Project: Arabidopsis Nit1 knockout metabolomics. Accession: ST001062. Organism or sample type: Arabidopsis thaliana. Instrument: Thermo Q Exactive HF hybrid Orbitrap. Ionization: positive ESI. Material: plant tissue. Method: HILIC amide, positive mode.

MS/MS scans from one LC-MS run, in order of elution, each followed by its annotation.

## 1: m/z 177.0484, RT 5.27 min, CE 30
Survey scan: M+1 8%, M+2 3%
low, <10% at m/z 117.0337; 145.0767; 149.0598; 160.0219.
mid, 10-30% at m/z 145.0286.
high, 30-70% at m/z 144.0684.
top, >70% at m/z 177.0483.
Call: Likely formula C9H8N2S ([M+H]+, ion C9H9N2S+). (p = 0.95).
Peak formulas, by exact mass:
  m/z 144.0684 C9H8N2+•
  m/z 177.0483 C9H9N2S+ precursor

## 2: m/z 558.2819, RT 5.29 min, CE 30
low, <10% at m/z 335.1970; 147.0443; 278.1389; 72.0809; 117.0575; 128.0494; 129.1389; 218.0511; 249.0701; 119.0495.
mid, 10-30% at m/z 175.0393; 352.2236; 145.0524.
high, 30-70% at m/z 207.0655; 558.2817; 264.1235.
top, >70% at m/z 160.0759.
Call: Likely formula C29H39N3O8 ([M+H]+, ion C29H40N3O8+). (p = 0.94).
Peak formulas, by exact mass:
  m/z 145.0524 C9H7NO+•
  m/z 147.0443 C9H7O2+
  m/z 160.0759 C10H10NO+
  m/z 175.0393 C10H7O3+
  m/z 207.0655 C11H11O4+
  m/z 264.1235 C14H18NO4+
  m/z 335.1970 C18H27N2O4+
  m/z 352.2236 C18H30N3O4+
  m/z 558.2817 C29H40N3O8+ precursor
Structure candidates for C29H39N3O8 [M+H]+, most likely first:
  N(1),N(8)-bis(sinapoyl)-spermidine, COc1cc(C=CC(=O)NCCCCNCCCNC(=O)C=Cc2cc(OC)c(O)c(OC)c2)cc(OC)c1O, p=0.54
  COc1cc(C=CC(=O)NCCCCN(CCCN)C(=O)C=Cc2cc(OC)c(O)c(OC)c2)cc(OC)c1O, p=0.11
  COc1cc(C=CC(=O)NCCCN(CCCCN)C(=O)C=Cc2cc(OC)c(O)c(OC)c2)cc(OC)c1O, p=0.09
  other, p=0.26

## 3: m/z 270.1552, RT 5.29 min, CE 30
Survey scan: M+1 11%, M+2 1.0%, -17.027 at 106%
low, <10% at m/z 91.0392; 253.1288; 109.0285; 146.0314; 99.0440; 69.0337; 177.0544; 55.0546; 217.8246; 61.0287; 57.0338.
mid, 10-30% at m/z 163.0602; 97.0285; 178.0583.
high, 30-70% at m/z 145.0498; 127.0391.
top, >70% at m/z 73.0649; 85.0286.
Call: Likely formula C10H20O7 ([M+NH4]+, ion C10H24NO7+). (p = 0.99).
Peak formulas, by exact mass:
  m/z 55.0546 C4H7+
  m/z 69.0337 C4H5O+
  m/z 73.0649 C4H9O+
  m/z 85.0286 C4H5O2+
  m/z 91.0392 C3H7O3+
  m/z 97.0285 C5H5O2+
  m/z 99.0440 C5H7O2+
  m/z 109.0285 C6H5O2+
  m/z 127.0391 C6H7O3+
  m/z 145.0498 C6H9O4+
  m/z 253.1288 C10H21O7+ loss of NH3
Structure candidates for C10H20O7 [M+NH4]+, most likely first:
  2,3-Butanediol glucoside, CC(O)C(C)OC1OC(CO)C(O)C(O)C1O, p=0.08
  2-(3-hydroxybutoxy)-6-(hydroxymethyl)oxane-3,4,5-triol, CC(O)CCOC1OC(CO)C(O)C(O)C1O, p=0.05
  other, p=0.87

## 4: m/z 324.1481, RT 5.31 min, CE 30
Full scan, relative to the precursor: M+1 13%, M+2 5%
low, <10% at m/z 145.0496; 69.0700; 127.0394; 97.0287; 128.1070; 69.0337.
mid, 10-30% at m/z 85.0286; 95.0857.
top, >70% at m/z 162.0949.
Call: Likely formula C13H25NO6S ([M+H]+, ion C13H26NO6S+). (p = 0.99).
Peak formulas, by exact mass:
  m/z 85.0286 C4H5O2+
  m/z 95.0857 C7H11+
  m/z 162.0949 C7H16NOS+
Structure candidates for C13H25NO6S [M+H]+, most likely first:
  CCCCCCC(=NO)SC1OC(CO)C(O)C(O)C1O (in silico), p=0.09
  CC(C)CCCC(=NO)SC1OC(CO)C(O)C(O)C1O (in silico), p=0.03
  other, p=0.88

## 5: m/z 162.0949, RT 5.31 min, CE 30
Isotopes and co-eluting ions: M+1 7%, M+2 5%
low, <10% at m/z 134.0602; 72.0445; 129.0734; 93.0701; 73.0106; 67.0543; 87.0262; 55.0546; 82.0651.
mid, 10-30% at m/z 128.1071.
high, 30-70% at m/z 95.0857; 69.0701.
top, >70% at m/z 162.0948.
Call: The ion is C7H16NOS+. (p = 0.97).
Peak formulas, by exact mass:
  m/z 67.0543 C5H7+ loss of C2H9NOS
  m/z 69.0701 C5H9+ loss of C2H7NOS
  m/z 72.0445 C3H6NO+ loss of C4H10S
  m/z 73.0106 C3H5S+ loss of C4H11NO
  m/z 93.0701 C7H9+ loss of H7NOS
  m/z 95.0857 C7H11+ loss of H5NOS
  m/z 128.1071 C7H14NO+ loss of H2S
  m/z 162.0948 C7H16NOS+ precursor

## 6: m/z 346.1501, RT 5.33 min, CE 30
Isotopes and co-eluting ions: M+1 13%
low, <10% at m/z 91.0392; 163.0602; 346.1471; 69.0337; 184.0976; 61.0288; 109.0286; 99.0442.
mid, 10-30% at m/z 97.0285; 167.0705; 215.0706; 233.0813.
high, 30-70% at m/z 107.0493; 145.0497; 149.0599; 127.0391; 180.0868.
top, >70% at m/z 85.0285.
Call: The ion is C15H24NO8+. (p = 1.00).
Peak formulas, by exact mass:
  m/z 61.0288 C2H5O2+
  m/z 69.0337 C4H5O+
  m/z 85.0285 C4H5O2+
  m/z 91.0392 C3H7O3+
  m/z 97.0285 C5H5O2+
  m/z 99.0442 C5H7O2+
  m/z 107.0493 C7H7O+
  m/z 109.0286 C6H5O2+
  m/z 127.0391 C6H7O3+
  m/z 145.0497 C6H9O4+
  m/z 149.0599 C9H9O2+
  m/z 163.0602 C6H11O5+
  m/z 167.0705 C9H11O3+
  m/z 180.0868 C6H14NO5+
  m/z 184.0976 C9H14NO3+
  m/z 215.0706 C13H11O3+
  m/z 233.0813 C13H13O4+
  m/z 346.1471 C15H24NO8+ precursor

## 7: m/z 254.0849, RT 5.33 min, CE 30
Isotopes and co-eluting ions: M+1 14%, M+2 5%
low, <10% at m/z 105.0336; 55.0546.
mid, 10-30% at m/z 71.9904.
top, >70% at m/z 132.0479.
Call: The ion is C12H16NO3S+. (p = 0.98).
Peak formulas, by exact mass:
  m/z 71.9904 C2H2NS+
  m/z 105.0336 C7H5O+
  m/z 132.0479 C5H10NOS+

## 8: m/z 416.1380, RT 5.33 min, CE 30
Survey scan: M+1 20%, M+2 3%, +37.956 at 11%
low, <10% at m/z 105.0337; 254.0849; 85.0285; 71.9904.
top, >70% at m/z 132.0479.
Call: The ion is C18H26NO8S+. (p = 0.95).
Peak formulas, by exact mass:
  m/z 71.9904 C2H2NS+
  m/z 85.0285 C4H5O2+
  m/z 105.0337 C7H5O+
  m/z 132.0479 C5H10NOS+
  m/z 254.0849 C12H16NO3S+

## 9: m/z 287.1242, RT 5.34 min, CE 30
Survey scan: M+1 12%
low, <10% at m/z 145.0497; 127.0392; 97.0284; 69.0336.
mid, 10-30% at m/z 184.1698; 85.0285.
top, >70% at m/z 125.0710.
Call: Likely formula C12H18N2O6 ([M+H]+, ion C12H19N2O6+). (p = 0.98).
Peak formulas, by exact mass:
  m/z 85.0285 C4H5O2+
  m/z 125.0710 C6H9N2O+
  m/z 145.0497 C6H9O4+

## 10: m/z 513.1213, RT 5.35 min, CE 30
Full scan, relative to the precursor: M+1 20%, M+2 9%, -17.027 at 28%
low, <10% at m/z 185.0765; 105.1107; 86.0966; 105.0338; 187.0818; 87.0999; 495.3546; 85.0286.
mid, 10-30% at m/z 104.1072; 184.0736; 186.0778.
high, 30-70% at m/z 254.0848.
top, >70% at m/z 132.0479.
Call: Likely formula C18H25NO11S2 ([M+NH4]+, ion C18H29N2O11S2+). (p = 0.93).
Peak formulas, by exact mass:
  m/z 86.0966 C5H12N+
  m/z 104.1072 C5H14NO+
  m/z 105.0338 C7H5O+
  m/z 132.0479 C5H10NOS+
  m/z 184.0736 C9H12O4+•
  m/z 254.0848 C12H16NO3S+
Structure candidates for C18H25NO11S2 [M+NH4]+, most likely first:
  O=C(OCCCCC(=NOS(=O)(=O)O)SC1OC(CO)C(O)C(O)C1O)c1ccccc1, p=0.09
  2-Benzoyloxy-1-ethylethyl glucosinolate, CCC(COC(=O)c1ccccc1)C(=NOS(=O)(=O)O)SC1OC(CO)C(O)C(O)C1O, p=0.04
  other, p=0.87

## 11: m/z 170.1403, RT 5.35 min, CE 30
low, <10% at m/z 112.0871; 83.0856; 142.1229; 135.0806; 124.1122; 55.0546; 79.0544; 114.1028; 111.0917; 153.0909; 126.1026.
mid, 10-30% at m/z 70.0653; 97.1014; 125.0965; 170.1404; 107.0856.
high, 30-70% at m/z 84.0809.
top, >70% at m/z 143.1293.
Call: Likely formula C7H15N5 ([M+H]+, ion C7H16N5+). (p = 0.95).
Peak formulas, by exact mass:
  m/z 55.0546 C4H7+
  m/z 70.0653 C4H8N+
  m/z 84.0809 C5H10N+ loss of C2H6N4
  m/z 112.0871 C5H10N3+ loss of C2H6N2
  m/z 143.1293 C6H15N4+ loss of HCN
  m/z 170.1404 C7H16N5+ precursor

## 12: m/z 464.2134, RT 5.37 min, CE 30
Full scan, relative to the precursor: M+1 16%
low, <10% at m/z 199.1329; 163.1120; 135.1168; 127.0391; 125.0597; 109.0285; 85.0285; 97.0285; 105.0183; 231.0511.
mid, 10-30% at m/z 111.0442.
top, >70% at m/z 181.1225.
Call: Likely formula C20H30O11 ([M+NH4]+, ion C20H34NO11+). (p = 0.99).
Peak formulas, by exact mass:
  m/z 111.0442 C6H7O2+
  m/z 135.1168 C10H15+
  m/z 163.1120 C11H15O+
  m/z 181.1225 C11H17O2+
  m/z 199.1329 C11H19O3+

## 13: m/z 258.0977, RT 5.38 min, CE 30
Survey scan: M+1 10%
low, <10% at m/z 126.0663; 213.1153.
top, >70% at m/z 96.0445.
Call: The ion is C11H16NO6+. (p = 0.90).
Peak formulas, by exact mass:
  m/z 96.0445 C5H6NO+

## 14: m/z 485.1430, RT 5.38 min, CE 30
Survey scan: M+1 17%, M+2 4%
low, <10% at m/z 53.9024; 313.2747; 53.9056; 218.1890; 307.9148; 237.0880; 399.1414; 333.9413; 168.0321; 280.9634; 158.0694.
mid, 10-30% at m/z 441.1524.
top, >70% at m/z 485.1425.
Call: Likely formula C20H30O11 ([M+K]+, ion C20H30KO11+). This ion alone may not settle the call. (p = 0.92).
Peak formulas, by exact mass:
  m/z 399.1414 C17H28KO8+ loss of C3H2O3
  m/z 441.1524 C19H30KO9+ loss of CO2
  m/z 485.1425 C20H30KO11+ precursor

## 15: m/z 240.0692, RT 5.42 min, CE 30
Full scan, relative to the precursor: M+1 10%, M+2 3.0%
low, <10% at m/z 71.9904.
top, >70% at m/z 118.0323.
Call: Likely formula C11H13NO3S ([M+H]+, ion C11H14NO3S+). (p = 0.93).
Peak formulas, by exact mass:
  m/z 118.0323 C4H8NOS+

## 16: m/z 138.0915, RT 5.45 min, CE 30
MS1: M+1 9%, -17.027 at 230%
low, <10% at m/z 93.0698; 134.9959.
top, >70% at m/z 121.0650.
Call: The ion is C8H12NO+. (p = 1.00).
Peak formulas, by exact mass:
  m/z 121.0650 C8H9O+ loss of NH3

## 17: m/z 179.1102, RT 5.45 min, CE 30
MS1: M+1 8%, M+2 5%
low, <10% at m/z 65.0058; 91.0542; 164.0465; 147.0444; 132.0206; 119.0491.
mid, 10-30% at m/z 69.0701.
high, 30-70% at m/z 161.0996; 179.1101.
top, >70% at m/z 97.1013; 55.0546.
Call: The ion is C8H19O2S+. (p = 0.97).
Peak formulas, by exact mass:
  m/z 55.0546 C4H7+
  m/z 65.0058 CH5OS+
  m/z 69.0701 C5H9+
  m/z 97.1013 C7H13+ loss of CH6O2S
  m/z 161.0996 C8H17OS+ loss of H2O
  m/z 179.1101 C8H19O2S+ precursor

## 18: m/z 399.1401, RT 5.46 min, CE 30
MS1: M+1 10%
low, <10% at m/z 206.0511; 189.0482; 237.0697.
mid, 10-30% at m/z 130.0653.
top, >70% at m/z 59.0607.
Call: The ion is C17H23N2O9+. This ion alone may not settle the call. (p = 0.97).
Peak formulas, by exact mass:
  m/z 59.0607 C2H7N2+
  m/z 130.0653 C9H8N+

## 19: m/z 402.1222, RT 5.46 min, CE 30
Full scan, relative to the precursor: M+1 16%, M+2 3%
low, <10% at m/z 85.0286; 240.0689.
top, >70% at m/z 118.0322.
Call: The ion is C17H24NO8S+. (p = 0.98).
Peak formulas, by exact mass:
  m/z 85.0286 C4H5O2+
  m/z 118.0322 C4H8NOS+
  m/z 240.0689 C11H14NO3S+

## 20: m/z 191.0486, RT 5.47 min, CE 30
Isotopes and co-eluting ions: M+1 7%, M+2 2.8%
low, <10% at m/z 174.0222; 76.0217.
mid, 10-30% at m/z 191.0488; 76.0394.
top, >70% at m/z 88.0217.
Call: The ion is C6H11N2O3S+. (p = 1.00).
Peak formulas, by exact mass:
  m/z 76.0217 C2H6NS+
  m/z 76.0394 C2H6NO2+
  m/z 88.0217 C3H6NS+
  m/z 174.0222 C6H8NO3S+ loss of NH3
  m/z 191.0488 C6H11N2O3S+ precursor

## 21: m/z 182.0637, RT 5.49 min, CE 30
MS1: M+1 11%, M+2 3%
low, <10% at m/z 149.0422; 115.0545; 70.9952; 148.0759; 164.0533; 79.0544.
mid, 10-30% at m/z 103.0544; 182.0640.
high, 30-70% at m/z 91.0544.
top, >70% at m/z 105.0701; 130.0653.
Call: The ion is C9H12NOS+. (p = 1.00).
Peak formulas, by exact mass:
  m/z 91.0544 C7H7+ loss of C2H5NOS
  m/z 103.0544 C8H7+ loss of CH5NOS
  m/z 105.0701 C8H9+ loss of CH3NOS
  m/z 115.0545 C9H7+ loss of H5NOS
  m/z 130.0653 C9H8N+ loss of H4OS
  m/z 182.0640 C9H12NOS+ precursor

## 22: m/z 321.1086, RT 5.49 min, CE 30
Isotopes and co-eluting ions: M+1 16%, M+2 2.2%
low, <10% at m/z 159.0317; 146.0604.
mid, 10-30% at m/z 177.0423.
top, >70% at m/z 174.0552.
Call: Likely formula C15H16N2O6 ([M+H]+, ion C15H17N2O6+). (p = 1.00).
Peak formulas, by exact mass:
  m/z 174.0552 C10H8NO2+
  m/z 177.0423 C9H7NO3+•
Structure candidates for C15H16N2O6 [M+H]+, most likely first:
  COn1cc(C(=O)NC(CCC(=O)O)C(=O)O)c2ccccc21 (in silico), p=0.20
  COc1cccc2[nH]cc(C(=O)NC(CCC(=O)O)C(=O)O)c12 (in silico), p=0.03
  other, p=0.77

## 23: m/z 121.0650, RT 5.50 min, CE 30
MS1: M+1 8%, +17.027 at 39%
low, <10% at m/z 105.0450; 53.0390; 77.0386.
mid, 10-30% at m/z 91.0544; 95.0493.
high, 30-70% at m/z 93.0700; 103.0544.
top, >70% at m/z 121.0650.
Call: The ion is C8H9O+. (p = 1.00).
Peak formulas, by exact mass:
  m/z 53.0390 C4H5+ loss of C4H4O
  m/z 77.0386 C6H5+ loss of C2H4O
  m/z 91.0544 C7H7+ loss of CH2O
  m/z 93.0700 C7H9+ loss of CO
  m/z 95.0493 C6H7O+ loss of C2H2
  m/z 103.0544 C8H7+ loss of H2O
  m/z 121.0650 C8H9O+ precursor

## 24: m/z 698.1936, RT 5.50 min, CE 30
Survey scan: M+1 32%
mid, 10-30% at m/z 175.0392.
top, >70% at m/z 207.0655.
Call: The ion is C30H36NO18+. (p = 0.98).
Peak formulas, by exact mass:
  m/z 175.0392 C10H7O3+
  m/z 207.0655 C11H11O4+

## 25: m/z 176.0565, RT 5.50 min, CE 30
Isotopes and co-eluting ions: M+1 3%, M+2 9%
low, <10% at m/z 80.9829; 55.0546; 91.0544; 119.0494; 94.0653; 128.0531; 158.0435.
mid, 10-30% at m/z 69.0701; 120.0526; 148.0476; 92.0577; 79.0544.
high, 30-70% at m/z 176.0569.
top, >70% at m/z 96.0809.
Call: Likely formula C7H13NS2 ([M+H]+, ion C7H14NS2+). (p = 0.92).
Peak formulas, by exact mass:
  m/z 55.0546 C4H7+
  m/z 69.0701 C5H9+
  m/z 79.0544 C6H7+ loss of CH7NS2
  m/z 80.9829 CH5S2+ loss of C6H9N
  m/z 91.0544 C7H7+ loss of H7NS2
  m/z 96.0809 C6H10N+ loss of CH4S2
  m/z 176.0569 C7H14NS2+ precursor
Structure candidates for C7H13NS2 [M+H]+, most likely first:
  CSSCCCCCC#N (in silico), p=0.16
  other, p=0.84

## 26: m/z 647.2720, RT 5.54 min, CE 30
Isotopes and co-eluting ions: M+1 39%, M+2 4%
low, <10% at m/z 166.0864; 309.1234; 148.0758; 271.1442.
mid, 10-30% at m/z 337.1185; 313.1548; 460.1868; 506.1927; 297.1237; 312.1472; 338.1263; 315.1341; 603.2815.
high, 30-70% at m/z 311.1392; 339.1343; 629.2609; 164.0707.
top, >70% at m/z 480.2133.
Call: Likely formula C34H38N4O9 ([M+H]+, ion C34H39N4O9+). (p = 0.97).
Peak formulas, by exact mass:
  m/z 148.0758 C9H10NO+
  m/z 164.0707 C9H10NO2+
  m/z 166.0864 C9H12NO2+
  m/z 271.1442 C16H19N2O2+
  m/z 297.1237 C17H17N2O3+
  m/z 309.1234 C18H17N2O3+
  m/z 311.1392 C18H19N2O3+
  m/z 312.1472 C18H20N2O3+•
  m/z 313.1548 C18H21N2O3+
  m/z 315.1341 C17H19N2O4+
  m/z 337.1185 C19H17N2O4+
  m/z 338.1263 C19H18N2O4+•
  m/z 339.1343 C19H19N2O4+
  m/z 460.1868 C26H26N3O5+
  m/z 480.2133 C26H30N3O6+
  m/z 506.1927 C27H28N3O7+
  m/z 603.2815 C33H39N4O7+ loss of CO2
  m/z 629.2609 C34H37N4O8+ loss of H2O

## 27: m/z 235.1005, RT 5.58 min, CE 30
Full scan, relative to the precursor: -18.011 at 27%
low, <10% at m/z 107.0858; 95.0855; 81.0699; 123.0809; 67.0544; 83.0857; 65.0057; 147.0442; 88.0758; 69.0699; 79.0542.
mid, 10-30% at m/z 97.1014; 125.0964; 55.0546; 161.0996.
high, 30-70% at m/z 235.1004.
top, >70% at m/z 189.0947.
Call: Likely formula C10H18O4S ([M+H]+, ion C10H19O4S+). (p = 0.98).
Peak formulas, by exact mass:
  m/z 55.0546 C4H7+
  m/z 65.0057 CH5OS+
  m/z 67.0544 C5H7+
  m/z 81.0699 C6H9+
  m/z 83.0857 C6H11+
  m/z 95.0855 C7H11+
  m/z 97.1014 C7H13+
  m/z 107.0858 C8H11+
  m/z 123.0809 C8H11O+
  m/z 125.0964 C8H13O+
  m/z 161.0996 C8H17OS+ loss of C2H2O3
  m/z 189.0947 C9H17O2S+ loss of CH2O2
  m/z 235.1004 C10H19O4S+ precursor

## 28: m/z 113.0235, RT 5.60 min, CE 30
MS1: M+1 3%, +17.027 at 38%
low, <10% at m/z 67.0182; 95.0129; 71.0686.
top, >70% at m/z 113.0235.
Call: Likely formula C5H4O3 ([M+H]+, ion C5H5O3+). (p = 0.93).
Peak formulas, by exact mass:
  m/z 67.0182 C4H3O+ loss of CH2O2
  m/z 95.0129 C5H3O2+ loss of H2O
  m/z 113.0235 C5H5O3+ precursor
Structure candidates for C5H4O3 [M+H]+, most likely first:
  3-Hydroxy-4H-pyran-4-one, O=c1ccocc1O, p=0.13
  3-hydroxy-2H-pyran-2-one, O=c1occcc1O, p=0.07
  5-hydroxypyran-2-one, O=c1ccc(O)co1, p=0.05
  other, p=0.75

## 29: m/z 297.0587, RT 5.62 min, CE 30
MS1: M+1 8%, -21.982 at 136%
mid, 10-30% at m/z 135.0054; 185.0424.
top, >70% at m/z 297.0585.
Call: Likely formula C11H14O8 ([M+Na]+, ion C11H14NaO8+). (p = 0.99).
Peak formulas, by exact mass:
  m/z 135.0054 C5H4NaO3+
  m/z 185.0424 C6H10NaO5+
  m/z 297.0585 C11H14NaO8+ precursor
Structure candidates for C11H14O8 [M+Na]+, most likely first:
  Erigeroside, O=c1ccocc1OC1OC(CO)C(O)C(O)C1O, p=0.49
  other, p=0.51
